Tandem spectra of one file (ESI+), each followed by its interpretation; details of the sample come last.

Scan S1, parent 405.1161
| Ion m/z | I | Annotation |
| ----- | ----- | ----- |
| 405.1139 | 100 | C15H26KO10+ precursor |
| 215.0336 | 11 | C12H7O4+ |
| 361.1271 | 4 | C14H26KO8+ |
| 118.9815 | 3 |  |
| 232.9589 | 3 |  |
Interpretation: Ion C15H26KO10+, likely [M+K]+ of C15H26O10; structure open. Class: Organooxygen compounds. This ion alone may not settle the call. Estimated probability 0.91. It comes off at 378 s. Collision energy 30.

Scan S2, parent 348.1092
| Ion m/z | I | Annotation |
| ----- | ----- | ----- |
| 348.1091 | 100 | C12H23NNaO7S+ precursor |
| 170.0612 | 34 |  |
| 106.0630 | 12 | C5H9NNa+ |
| 284.1112 | 9 | C11H19NNaO6+ |
| 127.0187 | 6 |  |
| 201.0373 | 6 | C6H10NaO6+ |
| 168.0454 | 4 | C6H11NNaOS+ |
| 84.9718 | 2 | CH2NaOS+ |
| 168.0662 | 1 |  |
| 136.0618 | 1 |  |
| 75.0101 | 1 |  |
| 114.8487 | 1 |  |
Interpretation: Ion C12H23NNaO7S+, likely [M+Na]+ of C12H23NO7S; structure open. This ion alone may not settle the call. Estimated probability 0.91. It comes off at 380 s. Collision energy 30.

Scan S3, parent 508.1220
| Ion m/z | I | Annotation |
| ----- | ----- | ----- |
| 508.1219 | 100 | C21H27KNO11+ precursor |
| 214.0712 | 1 | C9H12NO5+ |
| 127.0245 | 1 | C2H7O6+ |
Interpretation: Ion C21H27KNO11+, likely [M+K]+ of C21H27NO11; structure open. This ion alone may not settle the call. Estimated probability 0.93. It comes off at 380 s. Collision energy 30.

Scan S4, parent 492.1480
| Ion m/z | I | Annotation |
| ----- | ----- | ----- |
| 492.1478 | 100 | C21H27NNaO11+ precursor |
| 361.0746 | 4 | C12H18NaO11+ |
| 289.0890 | 2 | C10H18NaO8+ |
| 123.0307 | 1 | C6H5NO2+• |
| 330.0953 | 1 | C15H17NNaO6+ |
| 345.0791 | 1 | C12H18NaO10+ |
| 123.0419 | 1 | C5H8NaO2+ |
Interpretation: Ion C21H27NNaO11+, likely [M+Na]+ of C21H27NO11; structure open. Estimated probability 0.94. It comes off at 381 s. Collision energy 30.
Possible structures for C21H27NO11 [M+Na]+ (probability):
- O=C1OC(C(CO)OC2OC(CO)C(O)C(O)C2O)C(O)C1(O)Cc1c[nH]c2ccccc12 (0.48)
- something else (0.52)

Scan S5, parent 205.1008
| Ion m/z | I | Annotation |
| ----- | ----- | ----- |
| 205.1008 | 100 | C8H17N2O2S+ precursor |
| 131.0526 | 81 | C6H11OS+ |
| 76.0394 | 50 | C2H6NO2+ |
| 130.0686 | 14 | C6H12NS+ |
| 188.0739 | 11 | C8H14NO2S+ |
| 82.0654 | 10 | C5H8N+ |
| 157.0972 | 7 | C7H13N2O2+ |
| 103.0575 | 6 | C5H11S+ |
| 87.0263 | 5 | C4H7S+ |
| 111.0917 | 4 | C6H11N2+ |
Interpretation: Composition C8H17N2O2S+; not identified further. Estimated probability 0.99. It comes off at 381 s. Collision energy 30.

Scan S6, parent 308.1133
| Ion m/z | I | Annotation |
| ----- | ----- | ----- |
| 130.0653 | 100 | C9H8N+ |
| 244.0970 | 52 | C14H14NO3+ |
| 308.1132 | 38 | C15H18NO6+ precursor |
| 262.1077 | 34 | C14H16NO4+ |
| 118.0654 | 7 | C8H8N+ |
| 172.0762 | 7 | C11H10NO+ |
| 158.0606 | 7 | C10H8NO+ |
| 226.0864 | 5 | C14H12NO2+ |
| 214.0870 | 4 |  |
| 184.0756 | 4 |  |
| 198.0920 | 3 |  |
| 160.0758 | 3 |  |
| 214.1046 | 3 |  |
Interpretation: Composition C15H18NO6+; not identified further. Estimated probability 1.00. It comes off at 381 s. Collision energy 30.

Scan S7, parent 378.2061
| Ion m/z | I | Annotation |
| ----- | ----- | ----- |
| 132.0842 | 100 | C6H14NS+ |
| 84.0809 | 26 | C5H10N+ |
| 378.2056 | 20 | C16H32N3O5S+ precursor |
| 273.1632 | 4 |  |
| 245.1677 | 3 |  |
Interpretation: Ion C16H32N3O5S+, likely [M+H]+ of C16H31N3O5S; structure open. Estimated probability 0.93. It comes off at 384 s. Collision energy 30.

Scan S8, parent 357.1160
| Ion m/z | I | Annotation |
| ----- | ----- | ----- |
| 357.1157 | 100 | C14H22NaO9+ precursor |
| 313.1260 | 23 | C13H22NaO7+ |
| 289.0527 | 14 | C9H14NaO9+ |
| 271.1159 | 6 | C11H20NaO6+ |
| 195.1230 | 5 | C8H19O5+ |
| 287.0381 | 5 | C9H12NaO9+ |
| 89.0597 | 4 | C4H9O2+ |
| 245.0638 | 3 | C8H14NaO7+ |
| 271.0425 | 2 | C9H12NaO8+ |
| 243.0482 | 2 | C8H12NaO7+ |
| 209.9766 | 1 |  |
| 126.9997 | 1 | C3H4NaO4+ |
| 222.7659 | 1 |  |
| 229.0309 | 1 |  |
| 177.1132 | 1 | C8H17O4+ |
Interpretation: Ion C14H22NaO9+, likely [M+Na]+ of C14H22O9; structure open. Estimated probability 0.98. It comes off at 385 s. Collision energy 30.
Possible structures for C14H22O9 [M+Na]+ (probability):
- C=CC(C)(C)OC1OC(COC(=O)CC(=O)O)C(O)C(O)C1O (in silico) (0.07)
- CC(C)=CCOC1OC(COC(=O)CC(=O)O)C(O)C(O)C1O (in silico) (0.05)
- something else (0.88)

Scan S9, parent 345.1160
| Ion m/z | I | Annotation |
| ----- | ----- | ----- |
| 345.1159 | 100 | C13H22NaO9+ precursor |
| 301.1262 | 14 | C12H22NaO7+ |
| 259.1141 | 3 |  |
| 149.0595 | 2 | C9H9O2+ |
| 206.1253 | 1 |  |
| 227.0522 | 1 | C8H12NaO6+ |
| 217.7888 | 1 |  |
| 182.0824 | 1 |  |
| 271.0420 | 1 | C9H12NaO8+ |
| 183.0856 | 1 | C6H15O6+ |
| 198.1122 | 1 |  |
Interpretation: Ion C13H22NaO9+, likely [M+Na]+ of C13H22O9; structure open. Estimated probability 0.96. It comes off at 386 s. Collision energy 30.
Possible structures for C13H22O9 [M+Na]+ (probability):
- CCCCOC1OC(COC(=O)CC(=O)O)C(O)C(O)C1O (in silico) (0.16)
- CC(C)COC1OC(COC(=O)CC(=O)O)C(O)C(O)C1O (in silico) (0.04)
- CCC(C)OC1OC(COC(=O)CC(=O)O)C(O)C(O)C1O (in silico) (0.03)
- something else (0.77)

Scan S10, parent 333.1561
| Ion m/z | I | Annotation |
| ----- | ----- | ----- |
| 333.1560 | 100 | C16H21N4O4+ precursor |
| 160.0759 | 45 | C10H10NO+ |
| 130.0500 | 31 | C5H8NO3+ |
| 316.1295 | 26 | C16H18N3O4+ |
| 205.0974 | 20 | C11H13N2O2+ |
| 84.0446 | 9 | C4H6NO+ |
| 187.0866 | 9 | C11H11N2O+ |
| 243.1131 | 6 | C14H15N2O2+ |
| 271.1078 | 6 | C15H15N2O3+ |
| 147.0770 | 6 | C5H11N2O3+ |
| 101.0714 | 5 | C4H9N2O+ |
| 204.1134 | 4 | C11H14N3O+ |
| 298.1189 | 1 |  |
Interpretation: Ion C16H21N4O4+, likely [M+H]+ of C16H20N4O4; structure open. Estimated probability 0.86. It comes off at 388 s. Collision energy 30.

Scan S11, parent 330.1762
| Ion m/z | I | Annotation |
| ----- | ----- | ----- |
| 151.0966 | 100 | C6H15O4+ |
| 89.0598 | 40 | C4H9O2+ |
| 150.0552 | 10 | C8H8NO2+ |
| 168.0659 | 7 | C8H10NO3+ |
| 133.0858 | 6 | C6H13O3+ |
| 85.0285 | 3 |  |
| 107.0704 | 3 |  |
Interpretation: Composition C12H28NO9+; not identified further. Estimated probability 0.99. It comes off at 390 s. Collision energy 30.

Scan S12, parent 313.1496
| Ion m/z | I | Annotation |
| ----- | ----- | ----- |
| 151.0966 | 100 | C6H15O4+ |
| 89.0598 | 72 | C4H9O2+ |
| 133.0861 | 8 | C6H13O3+ |
| 85.0286 | 4 | C4H5O2+ |
| 107.0704 | 4 | C4H11O3+ |
Interpretation: Ion C12H25O9+, likely [M+H]+ of C12H24O9; structure open. Estimated probability 0.99. It comes off at 391 s. Collision energy 30.
Possible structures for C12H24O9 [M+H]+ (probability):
- OCCOCCOCCOC1OC(CO)C(O)C(O)C1O (in silico) (0.20)
- something else (0.80)

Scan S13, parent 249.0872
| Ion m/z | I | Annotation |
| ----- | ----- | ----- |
| 249.0873 | 100 | C12H13N2O4+ precursor |
| 162.0551 | 42 | C9H8NO2+ |
| 175.0867 | 17 | C10H11N2O+ |
| 221.0926 | 14 | C11H13N2O3+ |
| 134.0601 | 13 | C8H8NO+ |
| 146.0603 | 9 | C9H8NO+ |
| 88.0394 | 6 | C3H6NO2+ |
| 203.0820 | 6 | C11H11N2O2+ |
| 231.0766 | 4 | C12H11N2O3+ |
| 185.0709 | 3 | C11H9N2O+ |
| 158.0605 | 3 | C10H8NO+ |
| 186.0550 | 3 | C11H8NO2+ |
| 204.0662 | 3 | C11H10NO3+ |
Interpretation: Ion C12H13N2O4+, likely [M+H]+ of C12H12N2O4; structure open. Estimated probability 0.71. It comes off at 392 s. Collision energy 30.
Possible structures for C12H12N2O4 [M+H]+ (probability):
- 2-formamido-3-(5-hydroxy-1H-indol-3-yl)propanoic acid, O=CNC(Cc1c[nH]c2ccc(O)cc12)C(=O)O (0.43)
- something else (0.57)

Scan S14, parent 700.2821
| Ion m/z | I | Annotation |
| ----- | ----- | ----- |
| 175.0756 | 100 | C11H11O2+ |
| 137.0599 | 55 | C8H9O2+ |
| 235.0966 | 31 | C13H15O4+ |
| 205.0865 | 25 | C12H13O3+ |
| 187.0755 | 24 | C12H11O2+ |
| 341.1392 | 13 | C20H21O5+ |
| 189.0907 | 9 | C12H13O2+ |
| 323.1294 | 9 |  |
| 291.1033 | 8 |  |
| 143.0489 | 5 | C10H7O+ |
| 85.0285 | 5 | C4H5O2+ |
| 217.0866 | 4 | C13H13O3+ |
| 311.1286 | 4 | C19H19O4+ |
| 271.0968 | 4 | C16H15O4+ |
Interpretation: [M+NH4]+, C32H42O16, COc1cc(C2OCC3C(c4ccc(OC5OC(CO)C(O)C(O)C5O)c(OC)c4)OCC23)ccc1OC1OC(CO)C(O)C(O)C1O, Pinoresinol diglucoside [level 2] A positional isomer or stereoisomer could give the same spectrum. It comes off at 395 s. Collision energy 30.

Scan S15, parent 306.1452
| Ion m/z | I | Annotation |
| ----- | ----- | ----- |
| 160.0758 | 100 | C10H10NO+ |
| 147.0765 | 16 | C5H11N2O3+ |
| 130.0500 | 12 | C5H8NO3+ |
Interpretation: Ion C15H20N3O4+, likely [M+H]+ of C15H19N3O4; structure open. Class: Carboxylic acids and derivatives. Estimated probability 0.98. It comes off at 396 s. Collision energy 30.
Possible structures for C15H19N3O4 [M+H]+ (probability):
- NC(=O)CCC(NCCc1c[nH]c2ccc(O)cc12)C(=O)O (0.10)
- NC(CCC(=O)NCCc1c[nH]c2ccc(O)cc12)C(=O)O (0.07)
- something else (0.83)

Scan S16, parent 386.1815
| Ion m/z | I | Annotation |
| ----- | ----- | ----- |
| 207.0657 | 100 | C11H11O4+ |
| 217.8067 | 35 |  |
| 145.0500 | 25 | C6H9O4+ |
| 54.0450 | 22 |  |
| 55.9525 | 19 |  |
Interpretation: Composition C18H28NO8+; not identified further. Estimated probability 0.93. It comes off at 397 s. Collision energy 30.

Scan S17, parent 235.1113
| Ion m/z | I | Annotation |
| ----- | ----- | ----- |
| 235.1114 | 100 | C9H19N2O3S+ precursor |
| 170.0814 | 29 | C8H12NO3+ |
| 106.0500 | 27 | C3H8NO3+ |
| 60.0447 | 15 | C2H6NO+ |
| 218.0851 | 14 | C9H16NO3S+ |
| 131.0526 | 7 | C6H11OS+ |
| 124.0760 | 6 | C7H10NO+ |
| 130.0683 | 4 | C6H12NS+ |
| 88.0394 | 4 | C3H6NO2+ |
| 82.0652 | 4 | C5H8N+ |
| 218.1205 | 3 |  |
| 172.0789 | 2 | C8H14NOS+ |
| 87.0263 | 2 | C4H7S+ |
| 187.1073 | 1 |  |
Interpretation: Ion C9H19N2O3S+, likely [M+H]+ of C9H18N2O3S; structure open. Estimated probability 0.97. It comes off at 398 s. Collision energy 30.

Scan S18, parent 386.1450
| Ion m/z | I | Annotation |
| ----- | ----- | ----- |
| 207.0650 | 100 | C11H11O4+ |
| 175.0397 | 45 | C10H7O3+ |
| 208.0688 | 11 |  |
| 161.0967 | 10 | C11H13O+ |
| 105.0695 | 9 | C8H9+ |
| 132.8864 | 9 |  |
| 342.4128 | 9 |  |
| 319.8606 | 9 |  |
| 58.0293 | 8 |  |
Interpretation: Composition C17H24NO9+; not identified further. Estimated probability 0.97. It comes off at 399 s. Collision energy 30.

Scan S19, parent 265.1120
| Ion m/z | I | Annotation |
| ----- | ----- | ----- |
| 122.0714 | 100 | C6H8N3+ |
| 144.0479 | 24 | C6H10NOS+ |
| 81.0447 | 2 |  |
Interpretation: Composition C12H17N4OS+; not identified further. Estimated probability 1.00. It comes off at 400 s. Collision energy 30.

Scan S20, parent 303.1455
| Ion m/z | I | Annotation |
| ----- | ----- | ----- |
| 303.1455 | 100 | C15H19N4O3+ precursor |
| 130.0500 | 45 | C5H8NO3+ |
| 130.0652 | 43 | C9H8N+ |
| 286.1189 | 32 | C15H16N3O3+ |
| 175.0868 | 28 | C10H11N2O+ |
| 84.0445 | 19 | C4H6NO+ |
| 241.0967 | 16 | C14H13N2O2+ |
| 213.1022 | 8 | C13H13N2O+ |
| 157.0761 | 8 | C10H9N2+ |
| 101.0709 | 6 | C4H9N2O+ |
| 174.1027 | 5 | C10H12N3+ |
| 147.0765 | 5 | C5H11N2O3+ |
| 158.0604 | 4 | C10H8NO+ |
| 83.0603 | 2 | C4H7N2+ |
| 286.1523 | 2 |  |
| 269.0945 | 2 |  |
| 258.1232 | 2 |  |
| 57.0041 | 1 |  |
Interpretation: Composition C15H19N4O3+; not identified further. Class: Carboxylic acids and derivatives. Estimated probability 0.95. It comes off at 400 s. Collision energy 30.

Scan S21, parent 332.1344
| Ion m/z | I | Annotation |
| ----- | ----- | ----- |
| 170.0814 | 100 | C8H12NO3+ |
| 152.0707 | 51 | C8H10NO2+ |
| 332.1349 | 4 | C14H22NO8+ precursor |
| 134.0599 | 3 |  |
Interpretation: Ion C14H22NO8+, likely [M+H]+ of C14H21NO8; structure open. Estimated probability 0.99. It comes off at 400 s. Collision energy 30.
Possible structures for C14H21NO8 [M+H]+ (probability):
- Pyridoxine + O-Hex, Cc1ncc(COC2OC(CO)C(O)C(O)C2O)c(CO)c1O (0.16)
- Cc1ncc(CO)c(CO)c1OC1OC(CO)C(O)C(O)C1O (in silico) (0.05)
- something else (0.79)

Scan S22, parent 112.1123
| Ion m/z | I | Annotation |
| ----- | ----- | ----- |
| 112.1122 | 100 | C7H14N+ precursor |
| 84.0809 | 40 | C5H10N+ |
| 70.0652 | 2 | C4H8N+ |
Interpretation: Composition C7H14N+; not identified further. May be an in-source fragment. Estimated probability 1.00. It comes off at 404 s. Collision energy 30.

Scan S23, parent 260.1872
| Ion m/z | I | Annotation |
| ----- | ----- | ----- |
| 131.1292 | 100 | C5H15N4+ |
| 130.0653 | 29 | C9H8N+ |
| 72.0809 | 18 | C4H10N+ |
| 114.1027 | 16 | C5H12N3+ |
| 60.0559 | 16 |  |
| 260.1872 | 14 | C14H22N5+ precursor |
Interpretation: Ion C14H22N5+, likely [M+H]+ of C14H21N5; structure open. Class: Indoles and derivatives. Estimated probability 0.85. It comes off at 412 s. Collision energy 30.
Possible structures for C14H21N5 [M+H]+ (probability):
- N=C(N)NCCCCNCc1c[nH]c2ccccc12 (0.46)
- N=C(NCCCCN)NCc1c[nH]c2ccccc12 (0.08)
- N=C(N)N(CCCCN)Cc1c[nH]c2ccccc12 (in silico) (0.03)
- something else (0.43)

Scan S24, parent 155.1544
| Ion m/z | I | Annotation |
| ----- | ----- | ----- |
| 98.0966 | 100 | C6H12N+ |
| 155.1544 | 9 | C9H19N2+ precursor |
| 70.0653 | 8 | C4H8N+ |
| 56.0498 | 6 | C3H6N+ |
Interpretation: Ion C9H19N2+, likely [M+H]+ of C9H18N2; structure open. Estimated probability 0.94. It comes off at 417 s. Collision energy 30.
Possible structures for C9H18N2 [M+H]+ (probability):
- N,N'-bis(prop-2-enyl)propane-1,3-diamine, C=CCNCCCNCC=C (0.25)
- something else (0.75)

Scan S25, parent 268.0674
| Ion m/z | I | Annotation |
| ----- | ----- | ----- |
| 147.0475 | 100 | C6H11O2S+ |
| 204.0691 | 64 | C8H14NO3S+ |
| 119.0527 | 27 | C5H11OS+ |
| 268.0674 | 13 | C9H18NO4S2+ precursor |
| 186.0583 | 11 | C8H12NO2S+ |
| 250.0571 | 8 | C9H16NO3S2+ |
| 100.0759 | 6 | C5H10NO+ |
| 158.0638 | 5 | C7H12NOS+ |
| 191.1103 | 4 |  |
| 222.0620 | 4 | C8H16NO2S2+ |
| 122.0271 | 3 |  |
| 55.0546 | 2 |  |
| 82.0654 | 2 |  |
| 136.0622 | 2 |  |
Interpretation: Ion C9H18NO4S2+, likely [M+H]+ of C9H17NO4S2; structure open. Estimated probability 0.99. It comes off at 418 s. Collision energy 30.

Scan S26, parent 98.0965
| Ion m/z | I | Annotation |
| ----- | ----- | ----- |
| 98.0966 | 100 | C6H12N+ precursor |
| 70.0653 | 50 | C4H8N+ |
| 56.0498 | 38 | C3H6N+ |
| 55.0548 | 3 | C4H7+ |
| 82.9943 | 3 |  |
Interpretation: Composition C6H12N+; not identified further. Estimated probability 1.00. It comes off at 418 s. Collision energy 30.

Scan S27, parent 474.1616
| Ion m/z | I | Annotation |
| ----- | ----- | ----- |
| 127.0391 | 100 | C6H7O3+ |
| 109.0286 | 47 | C6H5O2+ |
| 231.0503 | 30 | C9H11O7+ |
| 213.0397 | 24 | C9H9O6+ |
| 317.0510 | 23 | C12H13O10+ |
| 335.0614 | 17 | C12H15O11+ |
| 81.0337 | 16 | C5H5O+ |
| 105.0185 | 14 | C3H5O4+ |
| 97.0285 | 12 | C5H5O2+ |
| 69.0337 | 12 | C4H5O+ |
| 85.0285 | 8 | C4H5O2+ |
| 159.0290 | 8 | C6H7O5+ |
| 299.0407 | 6 | C12H11O9+ |
| 87.0080 | 6 | C3H3O3+ |
| 99.0444 | 5 | C5H7O2+ |
| 145.0497 | 5 | C6H9O4+ |
| 105.0697 | 4 | C8H9+ |
| 53.0390 | 3 |  |
Interpretation: Composition C20H28NO12+; not identified further. Estimated probability 1.00. It comes off at 422 s. Collision energy 30.

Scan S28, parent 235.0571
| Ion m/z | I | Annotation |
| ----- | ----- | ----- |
| 235.0571 | 100 | C8H15N2O2S2+ precursor |
| 203.0068 | 5 | C7H9NO2S2+• |
| 189.0514 | 4 | C7H13N2S2+ |
| 145.0191 | 4 |  |
| 68.0496 | 3 | C4H6N+ |
| 172.0423 | 2 | C7H10NO2S+ |
| 170.0276 | 2 | C7H8NO2S+ |
| 126.0372 | 2 | C6H8NS+ |
| 120.0114 | 2 | C3H6NO2S+ |
| 116.0404 | 1 |  |
| 144.0478 | 1 | C6H10NOS+ |
| 220.0349 | 1 |  |
| 141.0484 | 1 | C6H9N2S+ |
Interpretation: Level 4: C8H14N2O2S2 | [M+H]+. It comes off at 424 s. Collision energy 30.

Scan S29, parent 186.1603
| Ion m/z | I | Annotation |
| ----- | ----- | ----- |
| 84.0809 | 100 | C5H10N+ |
| 186.1606 | 22 | C9H20N3O+ precursor |
| 72.0809 | 14 | C4H10N+ |
| 155.1180 | 9 | C8H15N2O+ |
| 86.0603 | 9 | C4H8NO+ |
| 110.0965 | 9 | C7H12N+ |
| 86.0965 | 7 | C5H12N+ |
| 168.1497 | 7 | C9H18N3+ |
| 141.1386 | 7 | C8H17N2+ |
| 117.1023 | 6 | C5H13N2O+ |
| 70.0654 | 6 | C4H8N+ |
| 151.0755 | 4 |  |
| 138.0548 | 3 |  |
| 169.1341 | 3 |  |
Interpretation: Composition C9H20N3O+; not identified further. Class: Carboxylic acids and derivatives. Estimated probability 0.99. It comes off at 428 s. Collision energy 30.

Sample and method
Species: Arabidopsis thaliana
Instrument: Thermo Q Exactive HF hybrid Orbitrap
Method: HILIC amide, positive mode
Material: plant tissue
Study: Arabidopsis Nit1 knockout metabolomics
